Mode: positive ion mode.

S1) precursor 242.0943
67.054 9 C5H7+
81.070 8 C6H9+
125.015 53 C7H6Cl+
138.995 19 C7H4ClO+
159.969 8
160.964 7
165.046 6 C10H10Cl+ loss of C2H7NO2
177.980 9
178.975 10
179.062 50 C11H12Cl+ loss of CH5NO2
180.065 7
181.041 9 C10H10ClO+ loss of C2H7NO
189.047 13 C12H10Cl+ loss of 2 H2O + NH3
199.997 5
207.057 100 C12H12ClO+ loss of H2O + NH3
208.061 12
225.068 28 C12H14ClO2+ loss of NH3
242.095 48 C12H17ClNO2+ (precursor)
Annotation: Ion C12H17ClNO2+, likely [M+NH4]+ of C12H13ClO2; structure open. (p = 0.96). Elutes at 1.6 min.
Structure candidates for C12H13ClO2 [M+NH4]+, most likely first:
2-(2-chlorophenyl)-2-hydroxycyclohexan-1-one, O=C1CCCCC1(O)c1ccccc1Cl (0.17)
none of these (0.83)

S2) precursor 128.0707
55.018 3 C3H3O+ loss of C3H7NO
55.055 6 C4H7+ loss of C2H3NO2
57.045 6
71.049 5 C4H7O+ loss of C2H3NO
81.070 4
82.065 75 C5H8N+ loss of CH2O2
83.049 5 C5H7O+ loss of CH3NO
83.068 4
83.086 4
84.044 6 C4H6NO+ loss of C2H4O
86.060 7 C4H8NO+ loss of C2H2O
100.076 11 C5H10NO+ loss of CO
109.028 5
110.060 8 C6H8NO+ loss of H2O
128.071 100 C6H10NO2+ (precursor)
Annotation: The ion is C6H10NO2+. (p = 1.00). Elutes at 1.6 min.

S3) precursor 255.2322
55.055 45 C4H7+
57.070 100 C4H9+
67.054 30 C5H7+
69.070 91 C5H9+
71.086 61 C5H11+
81.070 83 C6H9+
83.086 96 C6H11+
85.101 37 C6H13+
95.086 91 C7H11+
97.101 68 C7H13+
109.101 58 C8H13+
121.101 46 C9H13+
135.117 50 C10H15+
149.133 36
195.138 33
213.923 36
219.211 52 C16H27+ loss of 2 H2O
237.221 31 C16H29O+ loss of H2O
Annotation: The ion is C16H31O2+. Likely class: Fatty Acyls. (p = 1.00). Elutes at 1.8 min.

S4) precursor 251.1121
57.034 32 C3H5O+
61.029 4 C2H5O2+
75.044 7 C3H7O2+
95.086 4 C7H11+
117.055 100 C5H9O3+
118.058 5
159.065 7 C7H11O4+ loss of C3H8O3
191.091 5 C8H15O5+ loss of C2H4O2
224.927 8
226.923 21
226.955 5
233.102 8 C10H17O6+ loss of H2O
Annotation: Ion C10H19O7+, likely [M+H]+ of C10H18O7; structure open. (p = 0.97). Elutes at 1.8 min.
Structure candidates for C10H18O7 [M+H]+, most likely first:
CC(=O)OCC(CO)OC(CO)COC(C)=O (0.18)
[2-acetyloxy-3-(2,3-dihydroxypropoxy)propyl] acetate, CC(=O)OCC(COCC(O)CO)OC(C)=O (0.10)
CC(=O)OC(CO)COCC(CO)OC(C)=O (0.06)
[3-(2-acetyloxy-3-hydroxypropoxy)-2-hydroxypropyl] acetate, CC(=O)OCC(O)COCC(CO)OC(C)=O (0.05)
[3-(3-acetyloxy-2-hydroxypropoxy)-2-hydroxypropyl] acetate, CC(=O)OCC(O)COCC(O)COC(C)=O (0.05)
none of these (0.56)

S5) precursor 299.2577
57.070 74 C4H9+
67.054 40 C5H7+
69.070 72 C5H9+
71.086 38 C5H11+
81.070 75 C6H9+
83.085 91 C6H11+
85.101 60 C6H13+
95.085 100 C7H11+
97.101 80 C7H13+
109.101 58 C8H13+
111.117 41 C8H15+
113.096 50 C7H13O+
123.117 34 C9H15+
253.880 31
257.267 48
263.238 29 C18H31O+ loss of 2 H2O
276.906 38
299.258 57 C18H35O3+ (precursor)
Annotation: The ion is C18H35O3+. Likely class: Fatty Acyls. (p = 1.00). Elutes at 1.8 min.

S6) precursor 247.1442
60.081 50 C3H10N+ protonated trimethylamine
124.087 4
146.060 27 C9H8NO+
188.071 100 C11H10NO2+ loss of C3H9N
189.074 11
224.927 8
247.145 8 C14H19N2O2+ (precursor)
Annotation: Putatively Hypaphorine (C14H18N2O2, [M+H]+): C[N+](C)(C)C(Cc1c[nH]c2ccccc12)C(=O)[O-]. Elutes at 2.0 min.

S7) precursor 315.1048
57.034 2 C3H5O+
81.070 2 C6H9+
84.960 3
117.055 8 C5H9O3+
135.003 5
149.059 2 C9H9O2+
192.911 2
232.928 3
233.103 2 C10H17O6+ loss of C2H3NaO2
248.901 2
250.939 2
255.084 28 C10H16NaO6+ loss of C2H4O2
256.087 2
264.932 2
272.031 3
273.023 3
292.926 2
315.105 100 C12H20NaO8+ (precursor)
Annotation: Ion C12H20NaO8+, likely [M+Na]+ of C12H20O8; structure open. (p = 0.95). Elutes at 2.0 min.
Structure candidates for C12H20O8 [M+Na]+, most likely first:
[3-(2,3-diacetyloxypropoxy)-2-hydroxypropyl] acetate, CC(=O)OCC(O)COCC(COC(C)=O)OC(C)=O (0.30)
CC(=O)OCC(COCC(CO)OC(C)=O)OC(C)=O (0.18)
[2-(2,3-diacetyloxypropoxy)-3-hydroxypropyl] acetate, CC(=O)OCC(CO)OCC(COC(C)=O)OC(C)=O (0.08)
[3-acetyloxy-2-(2-acetyloxy-1-methoxyethoxy)propyl] acetate, COC(COC(C)=O)OC(COC(C)=O)COC(C)=O (0.04)
none of these (0.40)

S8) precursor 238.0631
125.015 6 C7H6Cl+
179.062 4 C11H12Cl+ loss of CHNO2
185.060 5
186.068 16
193.042 100 C11H10ClO+ loss of CH3NO
194.045 11
198.113 5
207.057 6
220.089 6
221.036 95 C12H10ClO2+ loss of NH3
222.040 12
238.063 25 C12H13ClNO2+ (precursor)
Annotation: The ion is C12H13ClNO2+. (p = 0.95). Elutes at 2.1 min.

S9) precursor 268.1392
57.034 23 C3H5O+
57.070 7 C4H9+
75.044 10 C3H7O2+
81.070 10 C6H9+
95.086 12 C7H11+
109.101 5 C8H13+
113.060 5 C6H9O2+
113.964 5
117.055 100 C5H9O3+
121.101 5 C9H13+
131.070 6 C6H11O3+
159.065 29 C7H11O4+
191.091 22 C8H15O5+ loss of C2H7NO2
216.891 6
233.102 56 C10H17O6+ loss of H2O + NH3
234.105 6
244.886 17
251.201 9
Annotation: Ion C10H22NO7+, likely [M+NH4]+ of C10H18O7; structure open. (p = 0.99). Elutes at 2.2 min.
Structure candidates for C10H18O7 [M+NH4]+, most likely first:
CC(=O)OCC(CO)OC(CO)COC(C)=O (0.15)
[3-(3-acetyloxy-2-hydroxypropoxy)-2-hydroxypropyl] acetate, CC(=O)OCC(O)COCC(O)COC(C)=O (0.05)
CC(=O)OC(CO)COCC(CO)OC(C)=O (0.05)
[3-(2-acetyloxy-3-hydroxypropoxy)-2-hydroxypropyl] acetate, CC(=O)OCC(O)COCC(CO)OC(C)=O (0.04)
none of these (0.71)

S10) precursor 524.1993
102.055 14 C4H8NO2+
120.081 51 C8H10N+
124.039 9 C6H6NO2+
127.050 15 C5H7N2O2+
141.066 40 C6H9N2O2+
145.061 9 C5H9N2O3+
159.076 65 C6H11N2O3+
166.086 100 C9H12NO2+
167.090 8
173.056 18 C6H9N2O4+
187.071 84 C7H11N2O4+
244.093 18 C9H14N3O5+
281.113 18 C13H17N2O5+
338.134 16 C15H20N3O6+
341.109 9 C13H17N4O7+
359.120 38 C13H19N4O8+
506.188 15 C22H28N5O9+ loss of H2O
524.199 9 C22H30N5O10+ (precursor)
Annotation: Ion C22H30N5O10+, likely [M+H]+ of C22H29N5O10; structure open. (p = 0.96). Elutes at 2.3 min.

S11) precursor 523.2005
159.076 5
166.086 7
187.071 7
213.074 10 C8H14NaO5+
273.095 100 C10H18NaO7+
274.098 9
463.304 5
Annotation: Ion C20H36NaO14+, likely [2M+Na]+ of C10H18O7; structure open. Another ion of the same compound would help confirm this. (p = 0.91). Elutes at 2.4 min.

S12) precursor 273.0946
57.034 1 C3H5O+
75.044 2 C3H7O2+
131.070 1 C6H11O3+
191.092 2 C8H15O5+ loss of C2H3NaO2
213.073 14 C8H14NaO5+ loss of C2H4O2
214.076 1
273.095 100 C10H18NaO7+ (precursor)
Annotation: Ion C10H18NaO7+, likely [M+Na]+ of C10H18O7; structure open. (p = 0.99). Elutes at 2.4 min.
Structure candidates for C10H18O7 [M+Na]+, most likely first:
[2-acetyloxy-3-(2,3-dihydroxypropoxy)propyl] acetate, CC(=O)OCC(COCC(O)CO)OC(C)=O (0.27)
[3-(3-acetyloxy-2-hydroxypropoxy)-2-hydroxypropyl] acetate, CC(=O)OCC(O)COCC(O)COC(C)=O (0.13)
CC(=O)OCC(COC(CO)CO)OC(C)=O (in silico) (0.06)
CC(=O)OCC(CO)OC(CO)COC(C)=O (0.05)
[3-(2-acetyloxy-3-hydroxypropoxy)-2-hydroxypropyl] acetate, CC(=O)OCC(O)COCC(CO)OC(C)=O (0.03)
none of these (0.46)

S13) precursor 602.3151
72.081 29 C4H10N+
86.096 98 C5H12N+
102.055 21 C4H8NO2+
118.086 27 C5H12NO2+
129.102 13 C6H13N2O+
157.134 62 C8H17N2O+
169.061 14 C7H9N2O3+
175.108 39 C7H15N2O3+
185.129 79 C9H17N2O2+
198.088 16 C8H12N3O3+
201.087 16 C8H13N2O4+
232.129 13 C9H18N3O4+
283.104 22 C11H15N4O5+
289.150 20 C11H21N4O5+
314.172 18
354.178 15 C15H24N5O5+
418.193 38 C16H28N5O8+
602.315 100 C25H44N7O10+ (precursor)
Annotation: Ion C25H44N7O10+, likely [M+H]+ of C25H43N7O10; structure open. (p = 0.98). Elutes at 2.4 min.
Structure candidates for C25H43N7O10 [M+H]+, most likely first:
CC(C)CC(N)C(=O)NC(C)C(=O)NC(CCC(=O)O)C(=O)NCC(=O)NCC(=O)NCC(=O)NC(C(=O)O)C(C)C (in silico) (0.11)
none of these (0.89)

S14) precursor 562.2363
70.029 15 C3H4NO+
84.044 28 C4H6NO+
86.096 70 C5H12N+
102.055 69 C4H8NO2+
130.050 15 C5H8NO3+
132.102 68 C6H14NO2+
169.061 15 C7H9N2O3+
182.045 21 C8H8NO4+
187.071 13 C7H11N2O4+
189.123 29 C8H17N2O3+
199.071 34 C8H11N2O4+
217.082 91 C8H13N2O5+
245.077 100 C9H13N2O6+
300.156 35 C13H22N3O5+
318.166 32 C13H24N3O6+
374.119 41 C14H20N3O9+
431.141 17 C16H23N4O10+
562.236 26 C22H36N5O12+ (precursor)
Annotation: Ion C22H36N5O12+, likely [M+H]+ of C22H35N5O12; structure open. Likely class: Polypeptides. (p = 1.00). Elutes at 2.5 min.

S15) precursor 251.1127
57.034 54 C3H5O+
59.050 5 C3H7O+
61.029 5 C2H5O2+
75.044 31 C3H7O2+
81.070 5 C6H9+
87.044 6 C4H7O2+
91.054 15 C7H7+
95.086 6 C7H11+
113.060 5 C6H9O2+
117.055 100 C5H9O3+
118.058 5
131.070 13 C6H11O3+
159.065 33 C7H11O4+ loss of C3H8O3
173.081 7 C8H13O4+ loss of C2H6O3
191.092 17 C8H15O5+ loss of C2H4O2
224.927 8
226.923 20
233.102 14 C10H17O6+ loss of H2O
Annotation: Ion C10H19O7+, likely [M+H]+ of C10H18O7; structure open. (p = 0.98). Elutes at 2.5 min.
Structure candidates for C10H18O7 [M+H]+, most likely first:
CC(=O)OCC(CO)OC(CO)COC(C)=O (0.18)
[2-acetyloxy-3-(2,3-dihydroxypropoxy)propyl] acetate, CC(=O)OCC(COCC(O)CO)OC(C)=O (0.10)
CC(=O)OC(CO)COCC(CO)OC(C)=O (0.06)
[3-(2-acetyloxy-3-hydroxypropoxy)-2-hydroxypropyl] acetate, CC(=O)OCC(O)COCC(CO)OC(C)=O (0.05)
[3-(3-acetyloxy-2-hydroxypropoxy)-2-hydroxypropyl] acetate, CC(=O)OCC(O)COCC(O)COC(C)=O (0.05)
none of these (0.56)

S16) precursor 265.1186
84.044 15 C4H6NO+
91.054 13 C7H7+ benzyl/tropylium
129.066 14 C5H9N2O2+
130.050 100 C5H8NO3+
131.053 5
136.076 15 C8H10NO+
147.076 14 C5H11N2O3+
265.118 5 C13H17N2O4+ (precursor)
Annotation: [M+H]+, C13H16N2O4, NC(=O)CCC(NC(=O)Cc1ccccc1)C(=O)O, Phenylacetylglutamine [level 2]. Elutes at 2.5 min.

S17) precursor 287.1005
113.060 6
123.053 8 C4H8N2NaO+
151.048 4 C5H8N2NaO2+
152.032 4 C5H7NNaO3+
159.042 1
169.058 4 C5H10N2NaO3+
241.094 1
242.079 2
270.074 14 C13H13NNaO4+ loss of NH3
271.077 2
287.101 100 C13H16N2NaO4+ (precursor)
Annotation: [M+Na]+ of Phenylacetylglutamine (C13H16N2O4); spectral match. NC(=O)CCC(NC(=O)Cc1ccccc1)C(=O)O. Elutes at 2.5 min.

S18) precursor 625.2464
74.060 32 C3H8NO+
84.044 19 C4H6NO+
88.039 17 C3H6NO2+
102.055 62 C4H8NO2+
120.081 47 C8H10N+
131.082 33 C5H11N2O2+
141.066 14 C6H9N2O2+
159.076 100 C6H11N2O3+
166.086 61 C9H12NO2+
187.071 58 C7H11N2O4+
244.093 17 C9H14N3O5+
281.113 14 C13H17N2O5+
284.088 18 C11H14N3O6+
288.119 35 C11H18N3O6+
345.140 14
442.157 13 C17H24N5O9+
460.168 49 C17H26N5O10+
625.246 53 C26H37N6O12+ (precursor)
Annotation: Ion C26H37N6O12+, likely [M+H]+ of C26H36N6O12; structure open. Likely class: Polypeptides. (p = 0.99). Elutes at 2.6 min.
Structure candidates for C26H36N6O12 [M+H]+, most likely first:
CC(O)C(N)C(=O)NCC(=O)NC(CCC(=O)O)C(=O)NCC(=O)NC(CC(=O)O)C(=O)NC(Cc1ccccc1)C(=O)O (in silico) (0.17)
none of these (0.83)

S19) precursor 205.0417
67.054 3 C5H7+
138.011 7
138.995 3 C7H4ClO+ loss of C5H6
141.070 8 C11H9+ loss of CHClO
142.078 31 C11H10+•
143.081 3
152.062 6
169.065 11 C12H9O+ loss of HCl
170.073 36 C12H10O+•
171.076 4
177.047 67 C11H10Cl+ loss of CO
178.050 7
187.031 13 C12H8Cl+ loss of H2O
205.042 100 C12H10ClO+ (precursor)
Annotation: The ion is C12H10ClO+. (p = 0.99). Elutes at 2.6 min.
Structure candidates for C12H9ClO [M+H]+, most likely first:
Clc1ccccc1C=Cc1ccco1 (in silico) (0.06)
2-[(E)-2-(4-chlorophenyl)ethenyl]furan, Clc1ccc(C=Cc2ccco2)cc1 (0.05)
none of these (0.89)

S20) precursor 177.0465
58.065 3
106.992 4
119.049 7
125.003 11
135.003 3
141.070 12 C11H9+ loss of HCl
142.078 63 C11H10+•
143.081 7
149.015 4 C9H6Cl+ loss of C2H4
153.014 3
158.003 4
159.081 5
162.023 3
169.076 7
177.047 100 C11H10Cl+ (precursor)
Annotation: The ion is C11H10Cl+. Possibly formed in the source. (p = 0.96). Elutes at 2.6 min.

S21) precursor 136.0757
67.054 6 C5H7+ loss of C3H3NO
79.054 10 C6H7+ loss of C2H3NO
81.070 16 C6H9+ loss of C2HNO
91.054 100 C7H7+ loss of CH3NO
92.058 8
93.070 13 C7H9+ loss of HNCO
95.085 7
107.049 4 C7H7O+ loss of CH3N
107.085 10
109.065 21 C7H9O+ loss of HCN
118.065 14 C8H8N+ loss of H2O
119.049 7 C8H7O+ loss of NH3
127.039 6
136.076 53 C8H10NO+ (precursor)
Annotation: The ion is C8H10NO+. (p = 1.00). Elutes at 2.7 min.

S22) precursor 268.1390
57.034 35 C3H5O+
59.049 11 C3H7O+
71.086 12 C5H11+
75.044 24 C3H7O2+
81.070 22 C6H9+
87.044 12 C4H7O2+
89.060 16 C4H9O2+
95.086 24 C7H11+
109.101 13 C8H13+
117.055 100 C5H9O3+
121.101 11 C9H13+
131.070 16 C6H11O3+
159.065 45 C7H11O4+
191.092 56 C8H15O5+ loss of C2H7NO2
223.154 21
233.102 57 C10H17O6+ loss of H2O + NH3
244.886 25
251.201 18
Annotation: Ion C10H22NO7+, likely [M+NH4]+ of C10H18O7; structure open. (p = 0.98). Elutes at 2.7 min.
Structure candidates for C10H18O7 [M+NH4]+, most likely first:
CC(=O)OCC(CO)OC(CO)COC(C)=O (0.15)
[3-(3-acetyloxy-2-hydroxypropoxy)-2-hydroxypropyl] acetate, CC(=O)OCC(O)COCC(O)COC(C)=O (0.05)
CC(=O)OC(CO)COCC(CO)OC(C)=O (0.05)
[3-(2-acetyloxy-3-hydroxypropoxy)-2-hydroxypropyl] acetate, CC(=O)OCC(O)COCC(CO)OC(C)=O (0.04)
none of these (0.71)

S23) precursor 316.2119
62.060 6 C2H8NO+
81.070 4 C6H9+
102.091 100 C5H12NO+
103.095 5
123.117 22 C9H15+
255.084 5
316.212 71 C16H30NO5+ (precursor)
Annotation: Ion C16H30NO5+, likely [M+H]+ of C16H29NO5; structure open. (p = 0.91). Elutes at 2.7 min.
Structure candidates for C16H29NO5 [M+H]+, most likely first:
COC(=O)CCC(=O)OCCN1C(C)(C)CC(O)CC1(C)C (0.11)
CC1(C)CC(OC(=O)CCCC(=O)O)CC(C)(C)N1CCO (in silico) (0.03)
COC(=O)CCC(=O)OC1CC(C)(C)N(CCO)C(C)(C)C1 (in silico) (0.03)
none of these (0.83)

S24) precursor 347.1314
75.044 1 C3H7O2+
227.089 1 C9H16NaO5+
287.110 21 C11H20NaO7+ loss of C2H4O2
288.113 2
347.131 100 C13H24NaO9+ (precursor)
Annotation: Ion C13H24NaO9+, likely [M+Na]+ of C13H24O9; structure open. (p = 0.96). Elutes at 2.7 min.
Structure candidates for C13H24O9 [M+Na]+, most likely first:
CC(=O)OCC(O)COCC(O)COCC(O)COC(C)=O (0.30)
CC(=O)OCC(COCC(O)COCC(O)CO)OC(C)=O (0.15)
none of these (0.55)

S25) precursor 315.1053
102.091 10
110.071 1
117.055 4 C5H9O3+
123.117 2 C9H15+
135.003 1
145.035 2
146.060 2
187.035 3
199.058 6 C7H12NaO5+
203.030 1
212.066 2
250.996 4
255.084 15 C10H16NaO6+ loss of C2H4O2
256.087 2
269.007 4
274.012 2
292.025 1
315.105 100 C12H20NaO8+ (precursor)
Annotation: Ion C12H20NaO8+, likely [M+Na]+ of C12H20O8; structure open. (p = 0.96). Elutes at 2.7 min.

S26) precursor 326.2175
57.034 11 C3H5O+
75.044 10 C3H7O2+
89.060 21 C4H9O2+
117.055 15 C5H9O3+
131.070 9 C6H11O3+
133.086 12 C6H13O3+
159.065 15 C7H11O4+
164.016 9
194.974 9
195.123 100 C8H19O5+
196.990 16
212.985 12
215.001 9
220.006 20
222.022 9
262.990 14
283.967 9
326.217 45 C14H32NO7+ (precursor)
Annotation: The ion is C14H32NO7+. Another ion of the same compound would help confirm this. (p = 0.97). Elutes at 2.8 min.

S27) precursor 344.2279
57.070 4 C4H9+
71.086 4 C5H11+
89.060 100 C4H9O2+
90.063 4
133.086 80 C6H13O3+
134.089 4
177.112 22 C8H17O4+
229.068 4
247.242 5
265.253 6
283.176 4 C12H27O7+ loss of C2H7NO
327.201 63 C14H31O8+ loss of NH3
328.205 10
Annotation: heptaethylene glycol, OCCOCCOCCOCCOCCOCCOCCO; C14H30O8, [M+NH4]+. No standard was run. Likely class: Organooxygen compounds. (p = 0.94). Elutes at 2.8 min.
Structure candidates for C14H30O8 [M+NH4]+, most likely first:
heptaethylene glycol, OCCOCCOCCOCCOCCOCCOCCO (0.94)
none of these (0.06)

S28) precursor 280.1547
60.081 13 C3H10N+ protonated trimethylamine
85.028 100 C4H5O2+ acylcarnitine marker
91.054 6 C7H7+ benzyl/tropylium
149.023 7
221.081 12 C12H13O4+ loss of C3H9N
280.154 74 C15H22NO4+ (precursor)
Annotation: [M]+ of Phenylacetyl-carnitine (C15H22NO4); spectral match. C[N+](C)(C)CC(CC(=O)O)OC(=O)Cc1ccccc1. Elutes at 2.8 min.

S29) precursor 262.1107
70.065 29 C4H8N+
90.977 8
95.086 16 C7H11+
117.055 6 C5H9O3+
132.011 37 C4H6NO2S+
132.996 19 C4H5O3S+
137.042 8 C8H9S+
140.107 11 C8H14NO+
155.070 7 C8H11O3+
158.118 7 C8H16NO2+
196.990 6
198.095 12 C10H16NOS+ loss of CH2O2 + H2O
202.107 8 C9H16NO4+ loss of C2H4S
216.105 10 C10H18NO2S+ loss of CH2O2
220.006 7
244.100 9 C11H18NO3S+ loss of H2O
245.084 13 C11H17O4S+ loss of NH3
262.111 100 C11H20NO4S+ (precursor)
Annotation: Ion C11H20NO4S+, likely [M+H]+ of C11H19NO4S; structure open. (p = 0.84). Elutes at 2.9 min.
Structure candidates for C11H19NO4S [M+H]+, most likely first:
O=C(O)CCCCCCC1NC(C(=O)O)CS1 (in silico) (0.19)
none of these (0.81)

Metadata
Organism: Baboon
Mass spectrometer: Q Exactive
Preparation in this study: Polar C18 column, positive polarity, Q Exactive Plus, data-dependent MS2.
Study design: Untargeted LC-MS/MS profiling of baboon blood samples run in positive mode with a pooled QC.
Method: Polar C18, positive polarity, Q Exactive Plus, ddMS2
Material: blood
Data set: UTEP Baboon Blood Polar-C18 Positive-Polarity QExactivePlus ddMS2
